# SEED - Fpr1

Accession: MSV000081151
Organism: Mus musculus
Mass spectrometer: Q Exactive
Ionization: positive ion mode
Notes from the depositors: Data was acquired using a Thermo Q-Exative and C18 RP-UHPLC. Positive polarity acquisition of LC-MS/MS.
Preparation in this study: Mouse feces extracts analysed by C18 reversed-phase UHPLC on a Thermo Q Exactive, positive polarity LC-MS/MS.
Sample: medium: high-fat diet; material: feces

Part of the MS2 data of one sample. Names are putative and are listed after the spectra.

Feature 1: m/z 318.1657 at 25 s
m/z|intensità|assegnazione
55.055|3|
70.065|6|C4H8N+
72.081|100|C4H10N+
73.084|3|
84.044|14|C4H6NO+
84.081|4|C5H10N+
86.097|54|C5H12N+
87.100|3|
89.071|14|C3H9N2O+
90.055|11|C3H8NO2+
101.071|5|C4H9N2O+
102.055|13|C4H8NO2+
102.091|7|C5H12NO+
118.086|4|C5H12NO2+
129.066|4|C5H9N2O2+
129.102|5|C6H13N2O+
130.050|27|C5H8NO3+
133.061|4|
143.118|17|C7H15N2O+
147.076|39|C5H11N2O3+
148.080|3|
155.081|6|C7H11N2O2+
157.134|9|C8H17N2O+
171.113|7|C8H15N2O2+
171.149|7|C9H19N2O+
183.077|8|C8H11N2O3+
183.113|6|C9H15N2O2+
185.128|4|C9H17N2O2+
187.071|9|C7H11N2O4+
200.103|11|C8H14N3O3+
201.087|29|C8H13N2O4+
201.123|44|C9H17N2O3+
205.082|3|
215.139|8|C10H19N2O3+
219.098|4|
229.118|28|C10H17N2O4+ (C3H7NO2 lost)
Feature 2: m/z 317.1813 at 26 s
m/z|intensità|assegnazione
70.065|59|C4H8N+
71.069|6|
72.081|81|C4H10N+
84.044|23|C4H6NO+
84.081|10|C5H10N+
86.097|84|C5H12N+
89.071|26|C3H9N2O+
90.055|7|C3H8NO2+
101.071|14|C4H9N2O+
102.055|14|C4H8NO2+
116.070|5|C5H10NO2+
118.086|14|C5H12NO2+
129.066|8|C5H9N2O2+
129.102|10|C6H13N2O+
130.050|62|C5H8NO3+
143.118|47|C7H15N2O+
147.076|100|C5H11N2O3+
155.082|12|C7H11N2O2+
157.133|12|C8H17N2O+
161.092|4|C6H13N2O3+
166.050|9|C8H8NO3+
169.133|12|C9H17N2O+
171.113|19|C8H15N2O2+
171.149|17|C9H19N2O+
173.092|10|C7H13N2O3+
183.077|20|C8H11N2O3+
183.113|6|C9H15N2O2+
197.128|10|C10H17N2O2+
199.144|9|C10H19N2O2+
200.103|27|C8H14N3O3+
201.087|14|C8H13N2O4+
201.123|20|C9H17N2O3+
217.119|44|C9H17N2O4+
218.122|9|
228.135|5|C10H18N3O3+ (C3H7NO2 lost)
229.119|17|C10H17N2O4+ (C3H8N2O lost)
Feature 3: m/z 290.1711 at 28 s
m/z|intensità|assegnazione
70.065|8|C4H8N+
72.081|17|C4H10N+
74.060|21|C3H8NO+
75.056|11|C2H7N2O+
83.061|5|C4H7N2+
85.028|17|C4H5O2+
86.097|100|C5H12N+
100.076|22|C5H10NO+
102.055|5|C4H8NO2+
110.060|5|C6H8NO+
110.071|5|C5H8N3+
111.044|7|C6H7O2+
118.086|13|C5H12NO2+
120.066|23|C4H10NO3+
120.081|5|C8H10N+
126.022|6|
127.086|9|C6H11N2O+
129.054|4|C6H9O3+
143.118|84|C7H15N2O+
145.097|36|C6H13N2O2+
157.133|5|C8H17N2O+
159.028|5|
159.076|29|C6H11N2O3+
171.113|20|C8H15N2O2+
173.092|33|C7H13N2O3+
173.129|5|C8H17N2O2+
177.088|7|C6H13N2O4+
183.113|5|C9H15N2O2+
187.144|6|C9H19N2O2+
213.076|4|
219.135|9|C9H19N2O4+ (C3H5NO lost)
222.044|5|
229.118|5|C10H17N2O4+ (C2H7NO lost)
248.900|4|
272.113|5|
272.160|20|C12H22N3O4+ (H2O lost)
Feature 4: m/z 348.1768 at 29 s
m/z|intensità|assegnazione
56.050|4|
69.070|2|
70.066|5|C4H8N+
72.081|10|C4H10N+
74.060|21|C3H8NO+
84.045|8|C4H6NO+
86.097|100|C5H12N+
87.100|4|
88.039|3|
101.071|9|C4H9N2O+
102.055|14|C4H8NO2+
118.086|9|C5H12NO2+
119.082|2|
120.066|13|C4H10NO3+
120.080|3|
130.050|7|C5H8NO3+
140.071|18|C7H10NO2+
141.102|3|
156.102|3|
157.133|3|
158.081|3|
159.076|3|
168.066|13|C8H10NO3+
173.129|10|C8H17N2O2+
183.113|20|C9H15N2O2+
185.092|12|C8H13N2O3+
187.144|3|
200.139|5|C9H18N3O2+
201.123|33|C9H17N2O3+
203.103|50|C8H15N2O4+
213.086|3|
217.082|21|C8H13N2O5+
229.118|26|C10H17N2O4+
231.098|33|C9H15N2O5+
235.095|6|
330.166|8|C14H24N3O6+ (H2O lost)
Feature 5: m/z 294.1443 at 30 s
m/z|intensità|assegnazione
56.050|3|
60.045|3|
69.070|1|
70.065|36|
72.081|11|
73.084|1|
74.060|11|
77.908|1|
84.045|13|C4H6NO+
84.081|19|C5H10N+
86.097|28|C5H12N+
101.071|3|C4H9N2O+
102.055|6|
110.071|3|
114.066|13|
114.123|2|
120.081|100|C8H10N+
121.084|2|
123.079|2|
129.102|11|C6H13N2O+
130.050|31|C5H8NO3+
130.087|11|C6H12NO2+
131.050|2|C9H7O+
136.075|2|
140.069|2|
147.076|49|C5H11N2O3+
147.113|9|C6H15N2O2+
148.061|6|
155.118|2|
165.102|2|C9H13N2O+
183.149|3|
187.144|3|
195.074|27|
217.119|3|
277.119|4|C14H17N2O4+ (NH3 lost)
294.142|39|precursor
Feature 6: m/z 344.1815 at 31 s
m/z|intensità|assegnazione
70.065|100|C4H8N+
71.069|5|
72.081|57|C4H10N+
84.044|11|C4H6NO+
84.081|5|C5H10N+
86.097|10|C5H12N+
88.040|1|
102.055|5|C4H8NO2+
116.071|11|C5H10NO2+
118.086|56|C5H12NO2+
119.090|2|
120.081|3|
129.102|7|C6H13N2O+
130.086|4|
133.061|3|
147.077|1|
147.113|1|
166.086|3|
171.149|8|C9H19N2O+
181.097|55|C9H13N2O2+
182.100|3|
183.149|1|
185.092|1|
187.108|13|C8H15N2O3+
188.112|2|
199.108|3|
199.144|4|C10H19N2O2+
201.124|3|
209.092|44|C10H13N2O3+
211.144|1|
213.086|3|
215.139|12|C10H19N2O3+
229.119|3|
230.114|12|C9H16N3O4+
231.116|1|
326.172|4|C15H24N3O5+ (H2O lost)
Feature 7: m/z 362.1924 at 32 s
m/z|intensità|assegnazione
56.050|1|
70.065|8|C4H8N+
74.060|4|
84.044|7|C4H6NO+
86.096|100|C5H12N+
87.100|3|
102.055|14|C4H8NO2+
120.066|20|C4H10NO3+
129.066|2|
130.050|2|
141.066|1|
170.117|2|
185.092|2|
197.128|9|C10H17N2O2+
213.087|12|C9H13N2O4+
215.139|49|C10H19N2O3+
216.141|2|
225.123|2|
231.098|18|C9H15N2O5+
243.134|30|C11H19N2O4+
244.135|2|
249.108|1|
326.171|5|C15H24N3O5+ (2 H2O lost)
344.182|4|C15H26N3O6+ (H2O lost)
Feature 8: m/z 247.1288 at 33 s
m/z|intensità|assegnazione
56.050|4|C3H6N+
69.070|11|C5H9+
70.065|11|C4H8N+
72.081|3|C4H10N+
84.081|8|C5H10N+
86.097|100|C5H12N+
87.056|8|C3H7N2O+
87.100|5|
88.039|41|C3H6NO2+
98.024|9|C4H4NO2+
104.053|9|
110.024|8|C5H4NO2+
110.071|6|
116.071|13|C5H10NO2+
120.081|7|C8H10N+
124.039|5|C6H6NO2+
124.087|7|
129.102|5|C6H13N2O+
130.086|3|
132.102|56|C6H14NO2+
141.102|41|C7H13N2O+
143.118|11|C7H15N2O+
155.118|3|C8H15N2O+ (C2H4O4 lost)
156.102|12|C8H14NO2+ (C2H5NO3 lost)
166.086|42|C9H12NO2+ (CH7NO3 lost)
183.113|8|C9H15N2O2+ (CH2O2 + H2O lost)
184.043|6|
184.097|5|C9H14NO3+ (CH5NO2 lost)
187.108|23|C8H15N2O3+ (C2H4O2 lost)
200.139|5|
201.123|69|C9H17N2O3+ (CH2O2 lost)
212.092|29|C10H14NO4+ (H2O + NH3 lost)
224.928|7|
229.118|11|C10H17N2O4+ (H2O lost)
230.049|6|
247.129|11|precursor
Feature 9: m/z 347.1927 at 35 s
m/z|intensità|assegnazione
60.045|34|C2H6NO+
70.029|3|
70.065|30|C4H8N+
72.081|10|C4H10N+
74.060|5|C3H8NO+
84.044|5|C4H6NO+
86.097|100|C5H12N+
87.100|3|
102.054|2|
104.053|9|
105.066|48|C3H9N2O2+
120.065|7|C4H10NO3+
132.102|2|
141.102|3|
143.118|33|C7H15N2O+
159.076|16|C6H11N2O3+
164.035|3|
171.113|11|C8H15N2O2+
177.087|8|C6H13N2O4+
181.061|16|C8H9N2O3+
183.113|5|C9H15N2O2+
188.103|3|
197.128|5|C10H17N2O2+
198.087|2|
199.071|7|C8H11N2O4+
201.123|34|C9H17N2O3+
215.139|3|
216.098|34|C8H14N3O4+
217.119|15|C9H17N2O4+
228.134|6|C10H18N3O3+
229.119|5|C10H17N2O4+
242.150|3|
243.133|5|C11H19N2O4+
247.112|3|
283.129|2|
329.180|9|C14H25N4O5+ (H2O lost)
Feature 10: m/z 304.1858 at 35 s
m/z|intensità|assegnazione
56.050|3|
69.070|2|
70.065|11|C4H8N+
72.081|3|
74.060|15|C3H8NO+
84.044|3|
86.096|100|C5H12N+
87.100|2|
88.039|2|
101.071|10|C4H9N2O+
110.072|2|
115.050|2|
127.050|29|C5H7N2O2+
127.086|8|C6H11N2O+
128.054|2|
129.102|2|
132.102|26|C6H14NO2+
142.123|9|C8H16NO+
143.118|4|C7H15N2O+
145.061|6|C5H9N2O3+
152.107|2|
155.045|2|
155.082|5|C7H11N2O2+
157.134|17|C8H17N2O+
172.072|2|
173.055|8|C6H9N2O4+
173.092|7|C7H13N2O3+
183.113|5|C9H15N2O2+
185.129|5|C9H17N2O2+
187.144|32|C9H19N2O2+
191.103|17|C7H15N2O4+
201.123|9|C9H17N2O3+
215.139|19|C10H19N2O3+ (C3H7NO2 lost)
240.135|2|
253.880|6|
286.177|5|C13H24N3O4+ (H2O lost)
Feature 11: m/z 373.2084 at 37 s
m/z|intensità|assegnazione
54.892|2|
60.045|2|
70.065|100|C4H8N+
71.069|3|
72.081|7|C4H10N+
83.061|2|
84.044|2|
84.081|3|
86.096|23|C5H12N+
100.003|2|
101.071|2|
110.071|33|C5H8N3+
116.071|2|
129.102|9|C6H13N2O+
130.049|2|
132.077|2|
147.077|2|
147.113|3|
157.097|3|
163.071|2|
181.060|2|
185.092|2|
199.108|3|
199.180|2|
211.143|4|
215.139|47|C10H19N2O3+
217.118|57|C9H17N2O4+
226.082|3|
241.075|8|
243.109|3|
245.201|2|
260.125|13|C10H18N3O5+
271.175|2|
340.150|2|
356.197|2|
373.212|4|precursor
Feature 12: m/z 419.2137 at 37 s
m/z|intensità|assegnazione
58.066|3|
60.045|3|
70.065|8|C4H8N+
72.081|11|C4H10N+
74.060|2|
86.097|100|C5H12N+
87.055|1|
87.100|3|
96.930|1|
101.071|2|
102.055|2|
111.941|2|
120.066|2|
126.055|2|
141.066|2|
144.065|2|
154.050|6|C7H8NO3+
157.133|2|
159.077|2|
162.052|2|
171.076|3|
173.129|10|C8H17N2O2+
186.088|2|
187.072|3|
187.109|3|
187.145|2|
189.087|20|C7H13N2O4+
201.123|14|C9H17N2O3+
203.139|20|C9H19N2O3+
215.140|5|
217.083|26|C8H13N2O5+
219.133|3|
232.926|2|
233.149|3|
372.256|2|
416.466|2|
Feature 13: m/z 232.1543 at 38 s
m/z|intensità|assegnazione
60.081|10|C3H10N+
69.070|4|C5H9+
71.049|2|
72.081|2|
74.060|2|
85.028|100|C4H5O2+
86.032|2|
86.096|79|C5H12N+
87.100|9|
118.086|1|
144.102|2|
173.081|17|C8H13O4+ (C3H9N lost)
232.154|37|precursor
Feature 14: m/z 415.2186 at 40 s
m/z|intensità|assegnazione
51.918|1|
53.048|1|
70.065|85|C4H8N+
71.069|2|
72.081|2|
76.097|1|
84.081|2|
86.097|16|C5H12N+
102.055|2|
105.074|1|
173.093|5|C7H13N2O3+
187.108|100|C8H15N2O3+
188.111|7|
201.122|2|
213.087|1|
215.139|21|C10H19N2O3+
217.119|7|C9H17N2O4+
229.119|2|
294.704|2|
Feature 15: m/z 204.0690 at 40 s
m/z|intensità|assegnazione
55.055|2|
55.935|1|
58.996|4|C2H3S+
73.065|7|C4H9O+
82.065|35|C5H8N+
84.044|2|
84.081|1|
84.960|3|
86.006|13|C3H4NS+
86.096|19|C5H12N+
86.990|6|C3H3OS+
99.026|1|
105.001|8|C3H5O2S+ (C5H9NO lost)
105.935|1|
107.073|2|
112.112|3|
126.055|5|C6H8NO2+ (C2H6OS lost)
128.951|6|
129.139|4|
132.011|15|C4H6NO2S+ (C4H8O lost)
132.102|4|C6H14NO2+ (C2OS lost)
133.015|1|
135.945|1|
138.055|5|C7H8NO2+ (CH6OS lost)
139.982|6|
140.053|38|C7H10NS+ (CH2O2 + H2O lost)
144.066|4|
146.962|3|
157.077|1|
162.007|1|
163.940|8|
176.971|1|
181.951|4|
186.058|100|C8H12NO2S+ (H2O lost)
187.062|5|
204.069|34|precursor
Feature 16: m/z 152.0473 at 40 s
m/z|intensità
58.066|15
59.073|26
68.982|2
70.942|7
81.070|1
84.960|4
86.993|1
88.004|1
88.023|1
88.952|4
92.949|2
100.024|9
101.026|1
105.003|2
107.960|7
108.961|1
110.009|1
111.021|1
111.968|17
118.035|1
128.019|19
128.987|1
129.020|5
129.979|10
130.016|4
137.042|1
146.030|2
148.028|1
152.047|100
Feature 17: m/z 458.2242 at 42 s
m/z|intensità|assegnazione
70.066|92|C4H8N+
84.044|8|C4H6NO+
86.096|12|C5H12N+
89.944|6|
126.065|7|C5H8N3O+
198.009|7|
215.139|100|C10H19N2O3+
226.083|9|C9H12N3O4+
Feature 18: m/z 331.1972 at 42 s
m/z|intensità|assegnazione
70.065|9|C4H8N+
72.081|39|C4H10N+
84.044|4|
86.097|100|C5H12N+
89.071|19|C3H9N2O+
90.055|6|C3H8NO2+
102.055|3|
110.071|3|
116.070|6|C5H10NO2+
118.086|3|
127.087|3|
129.066|3|
132.102|3|
141.102|8|C7H13N2O+
143.118|2|
149.060|11|C9H9O2+
155.081|2|
157.133|18|C8H17N2O+
166.050|6|C8H8NO3+
169.097|6|C8H13N2O2+
175.107|2|
183.077|9|C8H11N2O3+
185.129|7|C9H17N2O2+
185.165|24|C10H21N2O+
186.124|41|C8H16N3O2+
197.128|2|
200.103|13|C8H14N3O3+
201.086|8|C8H13N2O4+
203.140|3|
213.160|8|C11H21N2O2+
214.118|10|C9H16N3O3+
215.139|20|C10H19N2O3+
217.118|3|
242.150|2|
243.134|10|C11H19N2O4+ (C3H8N2O lost)
308.898|6|

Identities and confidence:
1 (318.1657): C13H24N3O6+; most likely C13H23N3O6 as [M+H]+. No structure assigned.
2 (317.1813): C13H25N4O5+; most likely C13H24N4O5 as [M+H]+. No structure assigned. (p = 0.95)
3 (290.1711): C12H24N3O5+; most likely C12H23N3O5 as [M+H]+. No structure assigned.
4 (348.1768): C14H26N3O7+; most likely C14H25N3O7 as [M+H]+. No structure assigned. Class: Polypeptides. (p = 0.97).
Candidates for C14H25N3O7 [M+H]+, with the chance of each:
- Leu-Ser-Glu, CC(C)CC(N)C(=O)NC(CO)C(=O)NC(CCC(=O)O)C(=O)O (14%)
- not listed (86%)
5 (294.1443): Level 3: C14H19N3O4 | [M+H]+ | Phe-Gln or isomer | NC(=O)CCC(NC(=O)C(N)Cc1ccccc1)C(=O)O. (Organic acids and derivatives / Carboxylic acids and derivatives)
6 (344.1815): C15H26N3O6+; most likely C15H25N3O6 as [M+H]+. No structure assigned. (p = 0.97).
Candidates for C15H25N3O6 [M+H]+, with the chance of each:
- Glu-Pro-Val, CC(C)C(NC(=O)C1CCCN1C(=O)C(N)CCC(=O)O)C(=O)O (25%)
- Glu-Val-Pro, CC(C)C(NC(=O)C(N)CCC(=O)O)C(=O)N1CCCC1C(=O)O (12%)
- not listed (63%)
7 (362.1924): C15H28N3O7+; most likely C15H27N3O7 as [M+H]+. No structure assigned. Class: Polypeptides. (p = 1.00).
Candidates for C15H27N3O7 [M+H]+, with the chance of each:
- Ile-Glu-Thr, CCC(C)C(N)C(=O)NC(CCC(=O)O)C(=O)NC(C(=O)O)C(C)O (25%)
- Leu-Glu-Thr, CC(C)CC(N)C(=O)NC(CCC(=O)O)C(=O)NC(C(=O)O)C(C)O (5%)
- not listed (70%)
8 (247.1288): C10H18N2O5, seen as [M+H]+. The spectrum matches aspartylleucine, CC(C)CC(NC(=O)C(N)CC(=O)O)C(=O)O (MSI level 2). No standard was run, so an isomer is possible. Class: Organic acids and derivatives / Carboxylic acids and derivatives.
9 (347.1927): C14H27N4O6+; most likely C14H26N4O6 as [M+H]+. No structure assigned.
10 (304.1858): C13H26N3O5+; most likely C13H25N3O5 as [M+H]+. No structure assigned.
Candidates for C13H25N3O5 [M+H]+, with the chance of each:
- Ile-Thr-Ala, CCC(C)C(N)C(=O)NC(C(=O)NC(C)C(=O)O)C(C)O (45%)
- Leu-Thr-Ala, CC(C)CC(N)C(=O)NC(C(=O)NC(C)C(=O)O)C(C)O (6%)
- not listed (49%)
11 (373.2084): C16H29N4O6+; most likely C16H28N4O6 as [M+H]+. No structure assigned.
Candidates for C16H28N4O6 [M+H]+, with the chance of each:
- CC(NC(=O)C(N)CO)C(=O)N1CCCC1C(=O)NC(C(=O)O)C(C)C (in silico) (6%)
- CC(N)C(=O)NC(CO)C(=O)N1CCCC1C(=O)NC(C(=O)O)C(C)C (in silico) (6%)
- not listed (88%)
12 (419.2137): C17H31N4O8+; most likely C17H30N4O8 as [M+H]+. No structure assigned.
13 (232.1543): CAR 4:0, C11H21NO4, [M+H]+; acylcarnitine by its class-specific fragments.
14 (415.2186): C18H31N4O7+; most likely C18H30N4O7 as [M+H]+. No structure assigned.
15 (204.0690): Composition C8H14NO3S+; not identified further. Class: Carboxylic acids and derivatives.
16 (152.0473): Unassigned.
17 (458.2242): Composition C19H32N5O8+; not identified further.
18 (331.1972): C14H27N4O5+; most likely C14H26N4O5 as [M+H]+. No structure assigned.
